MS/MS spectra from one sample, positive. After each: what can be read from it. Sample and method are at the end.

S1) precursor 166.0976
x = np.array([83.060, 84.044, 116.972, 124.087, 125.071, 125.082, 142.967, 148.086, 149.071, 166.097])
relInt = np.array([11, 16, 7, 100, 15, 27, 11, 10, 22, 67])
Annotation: Ion formula C8H12N3O+; adduct and structure open. Confidence 1.00. Observed at 9.4 min.
Peak assignments: 83.060 C4H7N2+ (loss of C4H5NO) | 84.044 C4H6NO+ (loss of C4H6N2) | 124.087 C6H10N3+ (loss of C2H2O) | 125.071 C6H9N2O+ (loss of C2H3N) | 148.086 C8H10N3+ (loss of H2O) | 149.071 C8H9N2O+ (loss of NH3) | 166.097 C8H12N3O+ precursor

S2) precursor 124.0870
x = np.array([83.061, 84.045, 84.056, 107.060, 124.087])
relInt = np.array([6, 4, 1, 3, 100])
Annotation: Ion formula C6H10N3+; adduct and structure open. Likely class: Diazines. Confidence 1.00. Observed at 9.5 min.
Peak assignments: 83.061 C4H7N2+ (loss of C2H3N) | 84.056 C3H6N3+ (loss of C3H4) | 107.060 C6H7N2+ (loss of NH3) | 124.087 C6H10N3+ precursor

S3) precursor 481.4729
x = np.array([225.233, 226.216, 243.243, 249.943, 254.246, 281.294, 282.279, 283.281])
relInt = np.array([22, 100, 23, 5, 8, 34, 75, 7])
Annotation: Likely formula C30H60N2O2 ([M+H]+, ion C30H61N2O2+). Confidence 0.96. Observed at 9.8 min.
Structure candidates for C30H60N2O2 [M+H]+, most likely first: CCCCCCCCCCCCCCCC(=O)NCCNC(=O)CCCCCCCCCCC (in silico) 18% | other 82%
Peak assignments: 225.233 C14H29N2+ | 226.216 C14H28NO+ | 243.243 C14H31N2O+ | 254.246 C16H32NO+ | 281.294 C18H37N2+ | 282.279 C18H36NO+

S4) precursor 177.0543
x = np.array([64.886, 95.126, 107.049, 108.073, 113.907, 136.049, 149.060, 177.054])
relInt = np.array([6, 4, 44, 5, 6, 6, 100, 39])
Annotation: Ion formula C10H9O3+; adduct and structure open. Confidence 0.92. Observed at 10.1 min.
Structure candidates for C10H8O3 [M+H]+, most likely first: COc1ccc(C=O)c2c1C(=O)C2 20% | 4H-chromen-7-yl formate, O=COc1ccc2c(c1)OC=CC2 4% | other 76%
Peak assignments: 107.049 C7H7O+ (loss of C3H2O2) | 149.060 C9H9O2+ (loss of CO) | 177.054 C10H9O3+ precursor

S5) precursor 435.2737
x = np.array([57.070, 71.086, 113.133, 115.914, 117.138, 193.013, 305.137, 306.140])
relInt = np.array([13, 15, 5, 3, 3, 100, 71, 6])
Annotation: Likely formula C25H38O6 ([M+H]+, ion C25H39O6+). Likely class: Benzene and substituted derivatives. Confidence 0.98. Observed at 10.2 min.
Structure candidates for C25H38O6 [M+H]+, most likely first: 2,5-bis(2-ethylhexoxycarbonyl)benzoic acid, CCCCC(CC)COC(=O)c1ccc(C(=O)OCC(CC)CCCC)c(C(=O)O)c1 10% | 2,4-Di-(2-ethylhexyl) trimellitate, CCCCC(CC)COC(=O)c1ccc(C(=O)O)c(C(=O)OCC(CC)CCCC)c1 6% | 3,4-bis(2-ethylhexoxycarbonyl)benzoic acid, CCCCC(CC)COC(=O)c1ccc(C(=O)O)cc1C(=O)OCC(CC)CCCC 6% | 2,5-bis(octoxycarbonyl)benzoic acid, CCCCCCCCOC(=O)c1ccc(C(=O)OCCCCCCCC)c(C(=O)O)c1 4% | other 74%
Peak assignments: 57.070 C4H9+ | 71.086 C5H11+ | 113.133 C8H17+ | 193.013 C9H5O5+ | 305.137 C17H21O5+

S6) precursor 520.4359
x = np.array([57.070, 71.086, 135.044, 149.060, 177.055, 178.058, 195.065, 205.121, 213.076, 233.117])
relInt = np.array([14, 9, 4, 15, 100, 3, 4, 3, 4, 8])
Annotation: Likely formula C32H54O4 ([M+NH4]+, ion C32H58NO4+). Confidence 0.98. Observed at 10.2 min.
Peak assignments: 57.070 C4H9+ | 71.086 C5H11+ | 135.044 C8H7O2+ | 149.060 C9H9O2+ | 177.055 C10H9O3+ | 233.117 C14H17O3+

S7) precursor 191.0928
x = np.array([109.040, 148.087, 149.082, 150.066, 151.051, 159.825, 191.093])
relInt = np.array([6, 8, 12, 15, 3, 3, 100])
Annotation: Ion formula C9H11N4O+; adduct and structure open. Confidence 0.99. Observed at 11.7 min.
Peak assignments: 109.040 C5H5N2O+ (loss of C4H6N2) | 148.087 C8H10N3+ (loss of HNCO) | 149.082 C7H9N4+ (loss of C2H2O) | 150.066 C7H8N3O+ (loss of C2H3N) | 191.093 C9H11N4O+ precursor

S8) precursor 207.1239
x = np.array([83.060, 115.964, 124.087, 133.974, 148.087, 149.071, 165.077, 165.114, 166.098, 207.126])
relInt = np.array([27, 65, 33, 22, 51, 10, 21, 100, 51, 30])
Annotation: Ion formula C10H15N4O+; adduct and structure open. Confidence 0.95. Observed at 11.7 min.
Peak assignments: 83.060 C4H7N2+ | 124.087 C6H10N3+ (loss of C4H5NO) | 148.087 C8H10N3+ (loss of C2H5NO) | 149.071 C8H9N2O+ (loss of C2H6N2) | 165.077 C7H9N4O+ (loss of C3H6) | 165.114 C8H13N4+ (loss of C2H2O) | 166.098 C8H12N3O+ (loss of C2H3N) | 207.126 C10H15N4O+ precursor

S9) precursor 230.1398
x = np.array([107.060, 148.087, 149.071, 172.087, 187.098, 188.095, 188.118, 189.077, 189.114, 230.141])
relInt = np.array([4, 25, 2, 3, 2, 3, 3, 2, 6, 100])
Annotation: Likely formula C12H15N5 ([M+H]+, ion C12H16N5+). Confidence 0.92. Observed at 11.7 min.
Structure candidates for C12H15N5 [M+H]+, most likely first: Cc1cc(Nc2cc(C)nc(C)n2)nc(C)n1 32% | other 68%
Peak assignments: 107.060 C6H7N2+ | 148.087 C8H10N3+ (loss of C4H6N2) | 172.087 C10H10N3+ (loss of C2H6N2) | 187.098 C10H11N4+ (loss of C2H5N) | 188.118 C11H14N3+ (loss of CH2N2) | 189.114 C10H13N4+ (loss of C2H3N) | 230.141 C12H16N5+ precursor

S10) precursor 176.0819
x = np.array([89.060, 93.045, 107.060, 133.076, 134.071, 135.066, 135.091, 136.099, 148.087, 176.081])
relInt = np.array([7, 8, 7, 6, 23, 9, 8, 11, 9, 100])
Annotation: Ion formula C9H10N3O+; adduct and structure open. Confidence 0.99. Observed at 11.7 min.
Peak assignments: 93.045 C5H5N2+ (loss of C4H5NO) | 107.060 C6H7N2+ (loss of C3H3NO) | 133.076 C8H9N2+ (loss of HNCO) | 134.071 C7H8N3+ (loss of C2H2O) | 148.087 C8H10N3+ (loss of CO) | 176.081 C9H10N3O+ precursor

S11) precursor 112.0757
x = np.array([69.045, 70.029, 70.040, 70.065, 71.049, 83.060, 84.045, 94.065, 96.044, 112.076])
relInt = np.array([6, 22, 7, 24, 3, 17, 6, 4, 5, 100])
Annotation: Likely formula C6H9NO ([M+H]+, ion C6H10NO+). Confidence 0.96. Observed at 11.7 min.
Structure candidates for C6H9NO [M+H]+, most likely first: N-Vinyl-2-pyrrolidone, C=CN1CCCC1=O 8% | 2-methyl-3,5-dihydro-2H-pyridin-4-one, CC1CC(=O)CC=N1 5% | Cc1nc(C)c(C)o1 4% | 4-[(E)-prop-1-enyl]azetidin-2-one, CC=CC1CC(=O)N1 3% | other 80%
Peak assignments: 70.029 C3H4NO+ (loss of C3H6) | 70.065 C4H8N+ (loss of C2H2O) | 71.049 C4H7O+ (loss of C2H3N) | 84.045 C4H6NO+ (loss of C2H4) | 94.065 C6H8N+ (loss of H2O) | 96.044 C5H6NO+ (loss of CH4) | 112.076 C6H10NO+ precursor

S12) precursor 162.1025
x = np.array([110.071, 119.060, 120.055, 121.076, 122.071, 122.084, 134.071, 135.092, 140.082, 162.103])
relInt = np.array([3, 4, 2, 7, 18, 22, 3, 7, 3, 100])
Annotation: Ion formula C9H12N3+; adduct and structure open. Confidence 1.00. Observed at 11.7 min.
Peak assignments: 110.071 C5H8N3+ (loss of C4H4) | 119.060 C7H7N2+ (loss of C2H5N) | 120.055 C6H6N3+ (loss of C3H6) | 121.076 C7H9N2+ (loss of C2H3N) | 122.071 C6H8N3+ (loss of C3H4) | 122.084 C7H10N2+• | 134.071 C7H8N3+ (loss of C2H4) | 135.092 C8H11N2+ (loss of HCN) | 162.103 C9H12N3+ precursor

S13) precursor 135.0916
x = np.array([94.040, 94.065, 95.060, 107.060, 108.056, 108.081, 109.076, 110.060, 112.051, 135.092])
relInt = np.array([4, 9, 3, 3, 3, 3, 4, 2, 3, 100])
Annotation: Ion formula C8H11N2+; adduct and structure open. Confidence 1.00. Observed at 11.7 min.
Peak assignments: 94.065 C6H8N+ (loss of C2H3N) | 95.060 C5H7N2+ (loss of C3H4) | 107.060 C6H7N2+ (loss of C2H4) | 108.081 C7H10N+ (loss of HCN) | 109.076 C6H9N2+ (loss of C2H2) | 135.092 C8H11N2+ precursor

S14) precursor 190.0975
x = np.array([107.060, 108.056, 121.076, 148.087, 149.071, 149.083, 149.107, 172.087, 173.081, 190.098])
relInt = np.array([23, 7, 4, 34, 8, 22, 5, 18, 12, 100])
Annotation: Ion formula C10H12N3O+; adduct and structure open. Confidence 1.00. Observed at 11.8 min.
Peak assignments: 107.060 C6H7N2+ (loss of C4H5NO) | 108.056 C5H6N3+ (loss of C5H6O) | 121.076 C7H9N2+ (loss of C3H3NO) | 148.087 C8H10N3+ (loss of C2H2O) | 149.071 C8H9N2O+ (loss of C2H3N) | 149.083 C9H11NO+• | 172.087 C10H10N3+ (loss of H2O) | 190.098 C10H12N3O+ precursor

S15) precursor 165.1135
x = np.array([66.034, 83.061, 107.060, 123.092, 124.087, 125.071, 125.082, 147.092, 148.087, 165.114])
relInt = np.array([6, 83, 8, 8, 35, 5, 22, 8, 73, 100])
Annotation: Ion formula C8H13N4+; adduct and structure open. Confidence 1.00. Observed at 11.8 min.
Peak assignments: 66.034 C4H4N+ (loss of C4H9N3) | 83.061 C4H7N2+ (loss of C4H6N2) | 107.060 C6H7N2+ (loss of C2H6N2) | 123.092 C7H11N2+ (loss of CH2N2) | 124.087 C6H10N3+ (loss of C2H3N) | 125.082 C5H9N4+ (loss of C3H4) | 148.087 C8H10N3+ (loss of NH3) | 165.114 C8H13N4+ precursor

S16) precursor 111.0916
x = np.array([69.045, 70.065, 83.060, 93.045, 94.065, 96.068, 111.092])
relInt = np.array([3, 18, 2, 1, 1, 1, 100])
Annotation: Ion formula C6H11N2+; adduct and structure open. Confidence 1.00. Observed at 11.8 min.
Peak assignments: 69.045 C3H5N2+ (loss of C3H6) | 70.065 C4H8N+ (loss of C2H3N) | 83.060 C4H7N2+ (loss of C2H4) | 111.092 C6H11N2+ precursor

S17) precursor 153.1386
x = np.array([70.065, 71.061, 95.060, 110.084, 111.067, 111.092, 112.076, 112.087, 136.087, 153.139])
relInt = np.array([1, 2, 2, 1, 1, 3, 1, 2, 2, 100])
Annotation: Ion formula C9H17N2+; adduct and structure open. Confidence 0.98. Observed at 11.8 min.
Peak assignments: 70.065 C4H8N+ (loss of C5H9N) | 71.061 C3H7N2+ (loss of C6H10) | 95.060 C5H7N2+ (loss of C4H10) | 111.092 C6H11N2+ (loss of C3H6) | 153.139 C9H17N2+ precursor

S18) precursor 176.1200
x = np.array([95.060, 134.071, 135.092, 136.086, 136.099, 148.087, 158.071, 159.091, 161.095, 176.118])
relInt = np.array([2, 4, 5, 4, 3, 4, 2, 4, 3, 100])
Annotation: Ion formula C10H14N3+; adduct and structure open. Confidence 0.91. Observed at 11.8 min.
Peak assignments: 95.060 C5H7N2+ (loss of C5H7N) | 134.071 C7H8N3+ (loss of C3H6) | 135.092 C8H11N2+ (loss of C2H3N) | 136.086 C7H10N3+ (loss of C3H4) | 136.099 C8H12N2+• | 148.087 C8H10N3+ (loss of C2H4) | 159.091 C10H11N2+ (loss of NH3) | 161.095 C9H11N3+• | 176.118 C10H14N3+ precursor

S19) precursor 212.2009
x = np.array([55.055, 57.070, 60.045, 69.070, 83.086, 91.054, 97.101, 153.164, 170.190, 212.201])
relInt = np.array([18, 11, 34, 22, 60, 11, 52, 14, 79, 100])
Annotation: Ion formula C13H26NO+; adduct and structure open. Confidence 1.00. Observed at 11.8 min.
Peak assignments: 55.055 C4H7+ | 57.070 C4H9+ | 60.045 C2H6NO+ | 69.070 C5H9+ | 83.086 C6H11+ | 91.054 C7H7+ | 97.101 C7H13+ | 153.164 C11H21+ (loss of C2H5NO) | 170.190 C11H24N+ (loss of C2H2O) | 212.201 C13H26NO+ precursor

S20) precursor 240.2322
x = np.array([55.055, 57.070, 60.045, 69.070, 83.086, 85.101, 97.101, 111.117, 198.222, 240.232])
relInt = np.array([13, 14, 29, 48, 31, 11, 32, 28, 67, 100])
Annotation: Level 3: related to the [M+H-H2O]+ ion of N-(10-hydroxy-10-methylundecyl)acetamide, CC(=O)NCCCCCCCCCC(C)(C)O, with +CH2 (+14.0157 Da). That gives C15H30NO+. Suggests one more CH2 (methylated form or homolog). The link is tentative. Observed at 11.8 min.
Peak assignments: 55.055 C4H7+ | 57.070 C4H9+ | 60.045 C2H6NO+ | 69.070 C5H9+ | 83.086 C6H11+ | 85.101 C6H13+ | 97.101 C7H13+ | 111.117 C8H15+ | 198.222 C13H28N+ (loss of C2H2O) | 240.232 C15H30NO+ precursor

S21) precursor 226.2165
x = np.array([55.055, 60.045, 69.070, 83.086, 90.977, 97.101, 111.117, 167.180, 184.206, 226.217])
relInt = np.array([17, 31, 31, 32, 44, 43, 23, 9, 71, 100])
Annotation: Ion formula C14H28NO+; adduct and structure open. Confidence 1.00. Observed at 11.8 min.
Peak assignments: 55.055 C4H7+ | 60.045 C2H6NO+ | 69.070 C5H9+ | 83.086 C6H11+ | 97.101 C7H13+ | 111.117 C8H15+ | 167.180 C12H23+ (loss of C2H5NO) | 184.206 C12H26N+ (loss of C2H2O) | 226.217 C14H28NO+ precursor

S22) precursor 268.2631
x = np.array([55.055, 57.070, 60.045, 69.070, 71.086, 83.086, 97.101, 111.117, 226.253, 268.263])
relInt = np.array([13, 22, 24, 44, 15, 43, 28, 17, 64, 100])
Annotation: Ion formula probably C17H34NO+. Confidence 0.88. Observed at 11.8 min.
Peak assignments: 55.055 C4H7+ | 57.070 C4H9+ | 60.045 C2H6NO+ | 69.070 C5H9+ | 71.086 C5H11+ | 83.086 C6H11+ | 97.101 C7H13+ | 111.117 C8H15+ | 226.253 C15H32N+ (loss of C2H2O) | 268.263 C17H34NO+ precursor

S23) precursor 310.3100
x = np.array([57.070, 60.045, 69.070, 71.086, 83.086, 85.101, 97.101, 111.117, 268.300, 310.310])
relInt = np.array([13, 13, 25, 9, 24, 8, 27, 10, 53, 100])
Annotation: Ion formula C20H40NO+; adduct and structure open. Confidence 1.00. Observed at 11.9 min.
Structure candidates for C20H39NO [M+H]+, most likely first: N-[(Z)-octadec-9-enyl]acetamide, CCCCCCCCC=CCCCCCCCCNC(C)=O 30% | other 70%
Peak assignments: 57.070 C4H9+ | 60.045 C2H6NO+ | 69.070 C5H9+ | 71.086 C5H11+ | 83.086 C6H11+ | 85.101 C6H13+ | 97.101 C7H13+ | 111.117 C8H15+ | 268.300 C18H38N+ (loss of C2H2O) | 310.310 C20H40NO+ precursor

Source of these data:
Source given for the study: C57BL/6N
Mass spectrometer: Q Exactive
Preparation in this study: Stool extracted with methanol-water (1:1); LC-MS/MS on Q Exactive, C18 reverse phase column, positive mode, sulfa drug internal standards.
Run details: method: C18 reverse phase, positive mode, Q Exactive; extract: methanol-water (1:1); time: post stress; latitude and longitude as deposited: 42.06 N, 87.67 W
Study: ONR Primary - Stool
Tags: sleep, GNPS, ONR, Stool, Metabolomics
Repository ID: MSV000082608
